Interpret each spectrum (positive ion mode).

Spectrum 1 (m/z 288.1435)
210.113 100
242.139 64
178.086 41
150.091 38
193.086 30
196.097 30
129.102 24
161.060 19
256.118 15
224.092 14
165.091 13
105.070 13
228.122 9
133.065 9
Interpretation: Best ion formula, uncertain: C13H22NO6+. Estimated probability 0.65. RT = 203 s.
Peaks:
  105.070 C8H9+ (C5H13NO6 lost)
  133.065 C9H9O+ (C4H13NO5 lost)
  150.091 C9H12NO+ (C4H10O5 lost)
  161.060 C10H9O2+ (C3H13NO4 lost)
  165.091 C10H13O2+ (C3H9NO4 lost)
  178.086 C10H12NO2+ (C3H10O4 lost)
  193.086 C11H13O3+ (C2H9NO3 lost)
  196.097 C10H14NO3+ (C3H8O3 lost)
  210.113 C11H16NO3+ (C2H6O3 lost)
  224.092 C11H14NO4+ (C2H8O2 lost)
  242.139 C12H20NO4+ (CH2O2 lost)
  256.118 C12H18NO5+ (CH4O lost)

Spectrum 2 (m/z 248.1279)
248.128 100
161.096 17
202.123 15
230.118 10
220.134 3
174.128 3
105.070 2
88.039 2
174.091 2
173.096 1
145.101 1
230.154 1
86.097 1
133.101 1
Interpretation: Composition C14H18NO3+; not identified further. Estimated probability 0.99. RT = 201 s.
Peaks:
  86.097 C5H12N+ (C9H6O3 lost)
  88.039 C3H6NO2+ (C11H12O lost)
  105.070 C8H9+ (C6H9NO3 lost)
  133.101 C10H13+ (C4H5NO3 lost)
  161.096 C11H13O+ (C3H5NO2 lost)
  173.096 C12H13O+ (C2H5NO2 lost)
  174.091 C11H12NO+ (C3H6O2 lost)
  174.128 C12H16N+ (C2H2O3 lost)
  202.123 C13H16NO+ (CH2O2 lost)
  220.134 C13H18NO2+ (CO lost)
  230.118 C14H16NO2+ (H2O lost)
  248.128 C14H18NO3+ (precursor)

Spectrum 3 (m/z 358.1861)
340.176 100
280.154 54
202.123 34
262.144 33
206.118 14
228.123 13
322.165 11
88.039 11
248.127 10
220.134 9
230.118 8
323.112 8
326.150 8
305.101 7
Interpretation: Best ion formula, uncertain: C17H28NO7+. Estimated probability 0.82. RT = 205 s.
Peaks:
  88.039 C3H6NO2+
  206.118 C12H16NO2+ (C5H12O5 lost)
  220.134 C13H18NO2+ (C4H10O5 lost)
  228.123 C11H18NO4+ (C6H10O3 lost)
  230.118 C14H16NO2+ (C3H12O5 lost)
  248.127 C14H18NO3+ (C3H10O4 lost)
  262.144 C15H20NO3+ (C2H8O4 lost)
  280.154 C15H22NO4+ (C2H6O3 lost)
  322.165 C17H24NO5+ (2 H2O lost)
  340.176 C17H26NO6+ (H2O lost)

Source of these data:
Source given for the study: environmental samples
Instrument: Q Exactive
Run details: material: seawater dissolved organic matter; latitude and longitude as deposited: 34.85 N, 121.55 W; extract: PPL solid-phase extraction, methanol elution; method: C18 reverse phase, positive ESI, Q Exactive
Dataset: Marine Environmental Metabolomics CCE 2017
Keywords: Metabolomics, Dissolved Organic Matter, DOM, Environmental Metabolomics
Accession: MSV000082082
